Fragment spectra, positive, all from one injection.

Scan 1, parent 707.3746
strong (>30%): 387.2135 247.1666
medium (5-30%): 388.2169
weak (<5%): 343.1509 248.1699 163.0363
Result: Unassigned. Observed at 4.5 min.

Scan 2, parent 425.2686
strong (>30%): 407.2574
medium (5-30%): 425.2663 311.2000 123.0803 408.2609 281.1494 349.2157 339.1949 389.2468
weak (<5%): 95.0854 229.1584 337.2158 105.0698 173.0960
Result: Best ion formula, uncertain: C27H37O4+. (p = 0.63). Observed at 4.5 min.
Annotated peaks: m/z 123.0803 C8H11O+; m/z 311.2000 C21H27O2+; m/z 339.1949 C22H27O3+; m/z 349.2157 C24H29O2+; m/z 389.2468 C27H33O2+; m/z 407.2574 C27H35O3+; m/z 425.2663 precursor

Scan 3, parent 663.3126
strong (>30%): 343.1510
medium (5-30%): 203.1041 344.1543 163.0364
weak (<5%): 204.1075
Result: Ion formula C36H48NaO10+; adduct and structure open. (p = 0.92). Observed at 4.5 min.
Annotated peaks: m/z 163.0364 C7H8NaO3+; m/z 203.1041 C11H16NaO2+; m/z 343.1510 C18H24NaO5+

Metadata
Source: Alternaria
Instrument: Q Exactive
Run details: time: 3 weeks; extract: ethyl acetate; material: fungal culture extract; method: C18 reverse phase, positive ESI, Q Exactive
Study: Chemical and Genetic Fungal Diversity
Repository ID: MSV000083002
